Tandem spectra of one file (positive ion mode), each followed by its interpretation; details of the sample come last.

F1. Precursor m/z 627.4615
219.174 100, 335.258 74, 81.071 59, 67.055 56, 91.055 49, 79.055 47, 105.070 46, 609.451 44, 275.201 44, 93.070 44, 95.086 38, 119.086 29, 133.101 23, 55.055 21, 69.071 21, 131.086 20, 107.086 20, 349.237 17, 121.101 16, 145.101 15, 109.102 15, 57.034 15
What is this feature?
The ion is C39H63O6+. Energy setting: 27.5.
Peak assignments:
m/z 609.451 C39H61O5+ loss of H2O
m/z 349.237 C21H33O4+
m/z 335.258 C21H35O3+
m/z 275.201 C18H27O2+
m/z 219.174 C15H23O+
m/z 145.101 C11H13+
m/z 133.101 C10H13+
m/z 131.086 C10H11+
m/z 121.101 C9H13+
m/z 119.086 C9H11+
m/z 109.102 C8H13+
m/z 107.086 C8H11+
m/z 105.070 C8H9+
m/z 95.086 C7H11+
m/z 93.070 C7H9+
m/z 91.055 C7H7+
m/z 81.071 C6H9+
m/z 79.055 C6H7+
m/z 69.071 C5H9+
m/z 67.055 C5H7+
m/z 57.034 C3H5O+
m/z 55.055 C4H7+

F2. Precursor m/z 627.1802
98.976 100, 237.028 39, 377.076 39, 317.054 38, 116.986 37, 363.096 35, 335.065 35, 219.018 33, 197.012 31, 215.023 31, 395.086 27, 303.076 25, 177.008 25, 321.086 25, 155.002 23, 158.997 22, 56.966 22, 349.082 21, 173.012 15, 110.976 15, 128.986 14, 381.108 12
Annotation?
Not annotated. Energy setting: 27.5.

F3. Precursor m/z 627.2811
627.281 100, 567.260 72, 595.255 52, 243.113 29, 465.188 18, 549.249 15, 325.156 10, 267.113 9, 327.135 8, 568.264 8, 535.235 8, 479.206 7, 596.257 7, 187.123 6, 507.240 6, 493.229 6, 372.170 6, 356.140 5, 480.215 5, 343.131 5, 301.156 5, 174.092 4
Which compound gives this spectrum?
Likely formula C35H38N4O7 ([M+H]+, ion C35H39N4O7+). Class: Tetrapyrroles and derivatives. Energy setting: 27.5.
Peak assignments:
m/z 627.281 C35H39N4O7+ precursor
m/z 595.255 C34H35N4O6+ loss of CH4O
m/z 567.260 C33H35N4O5+ loss of C2H4O2
m/z 549.249 C33H33N4O4+ loss of C2H6O3
m/z 535.235 C32H31N4O4+ loss of C3H8O3
m/z 480.215 C26H30N3O6+ loss of C9H9NO
m/z 372.170 C23H22N3O2+
m/z 356.140 C22H18N3O2+
m/z 327.135 C18H19N2O4+
m/z 325.156 C19H21N2O3+
m/z 301.156 C17H21N2O3+
m/z 267.113 C16H15N2O2+
m/z 243.113 C14H15N2O2+
m/z 187.123 C12H15N2+
m/z 174.092 C11H12NO+
Possible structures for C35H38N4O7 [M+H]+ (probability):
11% C=CC1=C(C)C(=CC2=NC(=C3c4[nH]c(Cc5[nH]c(C=O)c(C)c5CC)c(C)c4C(=O)C3C(=O)OC)C(CCC(=O)O)C2C)NC1=O
89% something else

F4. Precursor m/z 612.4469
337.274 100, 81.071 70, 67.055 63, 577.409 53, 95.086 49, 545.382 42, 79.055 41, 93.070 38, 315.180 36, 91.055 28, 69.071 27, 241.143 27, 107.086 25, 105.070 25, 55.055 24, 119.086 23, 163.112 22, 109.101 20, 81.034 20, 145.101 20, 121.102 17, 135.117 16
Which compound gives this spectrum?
Likely formula C34H58O8 ([M+NH4]+, ion C34H62NO8+). Energy setting: 27.5.
Peak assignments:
m/z 577.409 C34H57O7+ loss of H2O + NH3
m/z 337.274 C21H37O3+
m/z 241.143 C13H21O4+
m/z 163.112 C11H15O+
m/z 145.101 C11H13+
m/z 135.117 C10H15+
m/z 121.102 C9H13+
m/z 119.086 C9H11+
m/z 109.101 C8H13+
m/z 107.086 C8H11+
m/z 105.070 C8H9+
m/z 95.086 C7H11+
m/z 93.070 C7H9+
m/z 91.055 C7H7+
m/z 81.071 C6H9+
m/z 81.034 C5H5O+
m/z 79.055 C6H7+
m/z 69.071 C5H9+
m/z 67.055 C5H7+
m/z 55.055 C4H7+

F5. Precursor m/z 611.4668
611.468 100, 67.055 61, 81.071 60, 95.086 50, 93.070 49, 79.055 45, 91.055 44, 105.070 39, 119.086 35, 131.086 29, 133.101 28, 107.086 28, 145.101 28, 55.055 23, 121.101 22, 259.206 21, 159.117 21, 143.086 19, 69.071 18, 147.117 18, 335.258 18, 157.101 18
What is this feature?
The ion is C39H63O5+. Energy setting: 27.5.
Peak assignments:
m/z 611.468 C39H63O5+ precursor
m/z 259.206 C18H27O+
m/z 159.117 C12H15+
m/z 157.101 C12H13+
m/z 147.117 C11H15+
m/z 145.101 C11H13+
m/z 143.086 C11H11+
m/z 133.101 C10H13+
m/z 131.086 C10H11+
m/z 121.101 C9H13+
m/z 119.086 C9H11+
m/z 107.086 C8H11+
m/z 105.070 C8H9+
m/z 95.086 C7H11+
m/z 93.070 C7H9+
m/z 91.055 C7H7+
m/z 81.071 C6H9+
m/z 79.055 C6H7+
m/z 69.071 C5H9+
m/z 67.055 C5H7+
m/z 55.055 C4H7+

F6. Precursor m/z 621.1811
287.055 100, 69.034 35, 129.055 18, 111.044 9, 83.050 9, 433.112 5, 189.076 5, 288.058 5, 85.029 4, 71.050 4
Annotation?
Likely formula C29H32O15 ([M+H]+, ion C29H33O15+). Class: Flavonoids. Energy setting: 27.5.
Peak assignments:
m/z 287.055 C15H11O6+
m/z 189.076 C8H13O5+
m/z 129.055 C6H9O3+
m/z 111.044 C6H7O2+
m/z 83.050 C5H7O+
m/z 69.034 C4H5O+

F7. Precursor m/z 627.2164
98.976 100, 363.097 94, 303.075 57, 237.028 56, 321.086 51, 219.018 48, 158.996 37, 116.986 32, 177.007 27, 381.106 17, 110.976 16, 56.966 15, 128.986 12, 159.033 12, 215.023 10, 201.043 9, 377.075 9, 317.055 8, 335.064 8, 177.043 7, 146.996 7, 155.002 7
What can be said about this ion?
Unassigned. Energy setting: 27.5.

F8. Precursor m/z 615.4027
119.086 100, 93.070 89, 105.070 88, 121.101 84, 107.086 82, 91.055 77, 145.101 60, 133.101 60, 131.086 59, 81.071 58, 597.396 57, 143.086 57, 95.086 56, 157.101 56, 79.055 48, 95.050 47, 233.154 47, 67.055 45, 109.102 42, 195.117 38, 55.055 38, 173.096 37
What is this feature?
Likely formula C40H54O5 ([M+H]+, ion C40H55O5+). Class: Prenol lipids. Energy setting: 27.5.
Peak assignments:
m/z 597.396 C40H53O4+ loss of H2O
m/z 233.154 C15H21O2+
m/z 195.117 C15H15+
m/z 173.096 C12H13O+
m/z 157.101 C12H13+
m/z 145.101 C11H13+
m/z 143.086 C11H11+
m/z 133.101 C10H13+
m/z 131.086 C10H11+
m/z 121.101 C9H13+
m/z 119.086 C9H11+
m/z 109.102 C8H13+
m/z 107.086 C8H11+
m/z 105.070 C8H9+
m/z 95.086 C7H11+
m/z 95.050 C6H7O+
m/z 93.070 C7H9+
m/z 91.055 C7H7+
m/z 81.071 C6H9+
m/z 79.055 C6H7+
m/z 67.055 C5H7+
m/z 55.055 C4H7+

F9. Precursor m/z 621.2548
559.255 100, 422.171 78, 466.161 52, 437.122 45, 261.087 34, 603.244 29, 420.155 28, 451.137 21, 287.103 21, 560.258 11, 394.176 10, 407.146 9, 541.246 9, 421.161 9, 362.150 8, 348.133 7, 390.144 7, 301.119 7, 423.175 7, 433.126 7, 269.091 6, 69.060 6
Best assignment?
Level 4: C30H35F3N4O7 | [M+H]+. Energy setting: 27.5.
Peak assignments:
m/z 603.244 C30H34F3N4O6+ loss of H2O
m/z 559.255 C29H34F3N4O4+ loss of CH2O3
m/z 541.246 C28H34FN4O6+ loss of C2H2F2O
m/z 451.137 C23H22F3O6+ loss of C7H14N4O
m/z 437.122 C22H20F3O6+ loss of C8H16N4O
m/z 433.126 C23H20F3O5+ loss of C7H16N4O2
m/z 420.155 C21H21F3N3O3+
m/z 390.144 C20H19F3N3O2+
m/z 362.150 C21H20N3O3+
m/z 348.133 C18H17F3N3O+
m/z 301.119 C16H17N2O4+
m/z 287.103 C15H15N2O4+
m/z 261.087 C13H13N2O4+

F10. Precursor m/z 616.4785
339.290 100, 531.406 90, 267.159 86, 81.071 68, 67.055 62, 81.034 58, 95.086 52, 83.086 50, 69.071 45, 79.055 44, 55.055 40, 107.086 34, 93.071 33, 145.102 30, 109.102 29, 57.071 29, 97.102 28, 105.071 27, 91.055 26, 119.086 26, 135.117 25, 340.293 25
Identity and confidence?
Likely formula C34H62O8 ([M+NH4]+, ion C34H66NO8+). Energy setting: 27.5.
Peak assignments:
m/z 531.406 C33H55O5+ loss of CH11NO3
m/z 339.290 C21H39O3+
m/z 267.159 C15H23O4+
m/z 145.102 C11H13+
m/z 135.117 C10H15+
m/z 119.086 C9H11+
m/z 109.102 C8H13+
m/z 107.086 C8H11+
m/z 105.071 C8H9+
m/z 97.102 C7H13+
m/z 95.086 C7H11+
m/z 93.071 C7H9+
m/z 91.055 C7H7+
m/z 83.086 C6H11+
m/z 81.071 C6H9+
m/z 81.034 C5H5O+
m/z 79.055 C6H7+
m/z 69.071 C5H9+
m/z 67.055 C5H7+
m/z 57.071 C4H9+
m/z 55.055 C4H7+

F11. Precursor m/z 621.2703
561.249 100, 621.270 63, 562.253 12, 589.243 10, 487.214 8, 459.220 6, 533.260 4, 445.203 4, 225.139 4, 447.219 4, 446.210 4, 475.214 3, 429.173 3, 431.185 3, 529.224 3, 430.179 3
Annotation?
Unassigned. Energy setting: 27.5.

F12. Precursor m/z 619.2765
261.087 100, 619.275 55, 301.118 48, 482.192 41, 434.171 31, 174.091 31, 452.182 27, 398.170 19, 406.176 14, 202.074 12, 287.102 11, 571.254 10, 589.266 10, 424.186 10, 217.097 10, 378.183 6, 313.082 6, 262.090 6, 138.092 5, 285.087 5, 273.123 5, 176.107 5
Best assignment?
No confident match or formula. Energy setting: 27.5.

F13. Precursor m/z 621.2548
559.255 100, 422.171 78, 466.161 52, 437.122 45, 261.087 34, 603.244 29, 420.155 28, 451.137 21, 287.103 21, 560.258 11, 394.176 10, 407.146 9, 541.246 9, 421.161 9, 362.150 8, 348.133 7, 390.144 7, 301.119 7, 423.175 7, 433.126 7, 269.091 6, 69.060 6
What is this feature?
Ion C30H36F3N4O7+; neutral C30H35F3N4O7, RDBE 14; structure open. Energy setting: 27.5.
Peak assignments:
m/z 603.244 C30H34F3N4O6+ loss of H2O
m/z 559.255 C29H34F3N4O4+ loss of CH2O3
m/z 541.246 C28H34FN4O6+ loss of C2H2F2O
m/z 451.137 C23H22F3O6+ loss of C7H14N4O
m/z 437.122 C22H20F3O6+ loss of C8H16N4O
m/z 433.126 C23H20F3O5+ loss of C7H16N4O2
m/z 420.155 C21H21F3N3O3+
m/z 390.144 C20H19F3N3O2+
m/z 362.150 C21H20N3O3+
m/z 348.133 C18H17F3N3O+
m/z 301.119 C16H17N2O4+
m/z 287.103 C15H15N2O4+
m/z 261.087 C13H13N2O4+

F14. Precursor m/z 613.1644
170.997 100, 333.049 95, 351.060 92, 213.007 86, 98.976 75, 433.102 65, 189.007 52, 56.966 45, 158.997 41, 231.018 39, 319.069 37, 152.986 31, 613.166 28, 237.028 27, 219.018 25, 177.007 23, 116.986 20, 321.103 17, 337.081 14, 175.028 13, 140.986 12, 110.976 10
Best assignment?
Unassigned. Energy setting: 27.5.

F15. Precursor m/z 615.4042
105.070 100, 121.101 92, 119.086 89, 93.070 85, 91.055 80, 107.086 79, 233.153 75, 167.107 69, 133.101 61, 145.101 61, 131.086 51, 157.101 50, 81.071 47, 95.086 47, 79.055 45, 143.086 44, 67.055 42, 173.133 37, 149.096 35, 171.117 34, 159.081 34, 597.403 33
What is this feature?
Likely formula C40H54O5 ([M+H]+, ion C40H55O5+). Class: Prenol lipids. Energy setting: 27.5.
Peak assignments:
m/z 233.153 C15H21O2+
m/z 173.133 C13H17+
m/z 171.117 C13H15+
m/z 167.107 C10H15O2+
m/z 159.081 C11H11O+
m/z 157.101 C12H13+
m/z 149.096 C10H13O+
m/z 145.101 C11H13+
m/z 143.086 C11H11+
m/z 133.101 C10H13+
m/z 131.086 C10H11+
m/z 121.101 C9H13+
m/z 119.086 C9H11+
m/z 107.086 C8H11+
m/z 105.070 C8H9+
m/z 95.086 C7H11+
m/z 93.070 C7H9+
m/z 91.055 C7H7+
m/z 81.071 C6H9+
m/z 79.055 C6H7+
m/z 67.055 C5H7+

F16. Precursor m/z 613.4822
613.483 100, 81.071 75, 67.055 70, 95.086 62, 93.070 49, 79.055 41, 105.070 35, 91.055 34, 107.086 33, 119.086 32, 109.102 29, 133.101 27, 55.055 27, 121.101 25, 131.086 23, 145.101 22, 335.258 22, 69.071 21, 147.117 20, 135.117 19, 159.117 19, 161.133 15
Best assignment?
Likely formula C39H64O5 ([M+H]+, ion C39H65O5+). Class: Glycerolipids. Energy setting: 27.5.
Peak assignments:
m/z 613.483 C39H65O5+ precursor
m/z 335.258 C21H35O3+
m/z 161.133 C12H17+
m/z 159.117 C12H15+
m/z 147.117 C11H15+
m/z 145.101 C11H13+
m/z 135.117 C10H15+
m/z 133.101 C10H13+
m/z 131.086 C10H11+
m/z 121.101 C9H13+
m/z 119.086 C9H11+
m/z 109.102 C8H13+
m/z 107.086 C8H11+
m/z 105.070 C8H9+
m/z 95.086 C7H11+
m/z 93.070 C7H9+
m/z 91.055 C7H7+
m/z 81.071 C6H9+
m/z 79.055 C6H7+
m/z 69.071 C5H9+
m/z 67.055 C5H7+
m/z 55.055 C4H7+

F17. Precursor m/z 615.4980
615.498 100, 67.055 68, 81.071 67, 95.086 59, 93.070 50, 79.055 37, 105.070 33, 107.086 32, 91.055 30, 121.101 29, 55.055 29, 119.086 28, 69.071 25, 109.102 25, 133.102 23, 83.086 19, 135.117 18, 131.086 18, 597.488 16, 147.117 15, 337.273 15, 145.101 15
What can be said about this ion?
Likely formula C39H66O5 ([M+H]+, ion C39H67O5+). Class: Glycerolipids. Energy setting: 27.5.
Peak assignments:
m/z 615.498 C39H67O5+ precursor
m/z 597.488 C39H65O4+ loss of H2O
m/z 147.117 C11H15+
m/z 145.101 C11H13+
m/z 135.117 C10H15+
m/z 133.102 C10H13+
m/z 131.086 C10H11+
m/z 121.101 C9H13+
m/z 119.086 C9H11+
m/z 109.102 C8H13+
m/z 107.086 C8H11+
m/z 105.070 C8H9+
m/z 95.086 C7H11+
m/z 93.070 C7H9+
m/z 91.055 C7H7+
m/z 83.086 C6H11+
m/z 81.071 C6H9+
m/z 79.055 C6H7+
m/z 69.071 C5H9+
m/z 67.055 C5H7+
m/z 55.055 C4H7+

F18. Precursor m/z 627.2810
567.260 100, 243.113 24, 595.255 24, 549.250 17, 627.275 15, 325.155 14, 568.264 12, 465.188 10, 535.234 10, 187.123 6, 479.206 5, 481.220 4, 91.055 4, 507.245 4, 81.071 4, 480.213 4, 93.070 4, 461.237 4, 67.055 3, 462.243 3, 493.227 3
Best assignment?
Likely formula C35H38N4O7 ([M+H]+, ion C35H39N4O7+). Class: Tetrapyrroles and derivatives. Energy setting: 27.5.
Peak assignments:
m/z 595.255 C34H35N4O6+ loss of CH4O
m/z 567.260 C33H35N4O5+ loss of C2H4O2
m/z 549.250 C33H33N4O4+ loss of C2H6O3
m/z 535.234 C32H31N4O4+ loss of C3H8O3
m/z 325.155 C19H21N2O3+
m/z 243.113 C14H15N2O2+
m/z 187.123 C12H15N2+
m/z 91.055 C7H7+
Possible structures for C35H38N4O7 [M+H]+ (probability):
11% C=CC1=C(C)C(=CC2=NC(=C3c4[nH]c(Cc5[nH]c(C=O)c(C)c5CC)c(C)c4C(=O)C3C(=O)OC)C(CCC(=O)O)C2C)NC1=O
89% something else

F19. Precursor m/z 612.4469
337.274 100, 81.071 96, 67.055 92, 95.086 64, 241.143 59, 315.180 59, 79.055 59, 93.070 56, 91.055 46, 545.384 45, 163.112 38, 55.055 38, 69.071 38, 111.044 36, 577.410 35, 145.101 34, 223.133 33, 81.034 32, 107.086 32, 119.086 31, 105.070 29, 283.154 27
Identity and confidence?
Likely formula C34H58O8 ([M+NH4]+, ion C34H62NO8+). Energy setting: 27.5.
Peak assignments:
m/z 577.410 C34H57O7+ loss of H2O + NH3
m/z 545.384 C33H53O6+ loss of CH9NO2
m/z 337.274 C21H37O3+
m/z 315.180 C16H27O6+
m/z 283.154 C15H23O5+
m/z 241.143 C13H21O4+
m/z 223.133 C13H19O3+
m/z 163.112 C11H15O+
m/z 145.101 C11H13+
m/z 119.086 C9H11+
m/z 111.044 C6H7O2+
m/z 107.086 C8H11+
m/z 105.070 C8H9+
m/z 95.086 C7H11+
m/z 93.070 C7H9+
m/z 91.055 C7H7+
m/z 81.071 C6H9+
m/z 81.034 C5H5O+
m/z 79.055 C6H7+
m/z 69.071 C5H9+
m/z 67.055 C5H7+
m/z 55.055 C4H7+

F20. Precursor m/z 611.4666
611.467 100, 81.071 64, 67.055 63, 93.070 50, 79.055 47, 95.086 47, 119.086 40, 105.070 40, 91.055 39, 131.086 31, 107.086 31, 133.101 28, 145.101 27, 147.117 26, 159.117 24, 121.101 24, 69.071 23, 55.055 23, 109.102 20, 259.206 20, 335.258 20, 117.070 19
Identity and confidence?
The ion is C39H63O5+. Energy setting: 27.5.
Peak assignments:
m/z 611.467 C39H63O5+ precursor
m/z 335.258 C21H35O3+
m/z 259.206 C18H27O+
m/z 159.117 C12H15+
m/z 147.117 C11H15+
m/z 145.101 C11H13+
m/z 133.101 C10H13+
m/z 131.086 C10H11+
m/z 121.101 C9H13+
m/z 119.086 C9H11+
m/z 117.070 C9H9+
m/z 109.102 C8H13+
m/z 107.086 C8H11+
m/z 105.070 C8H9+
m/z 95.086 C7H11+
m/z 93.070 C7H9+
m/z 91.055 C7H7+
m/z 81.071 C6H9+
m/z 79.055 C6H7+
m/z 69.071 C5H9+
m/z 67.055 C5H7+
m/z 55.055 C4H7+

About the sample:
Species named by the depositors: Lygodium japonicum
MS platform: Q Exactive
Study: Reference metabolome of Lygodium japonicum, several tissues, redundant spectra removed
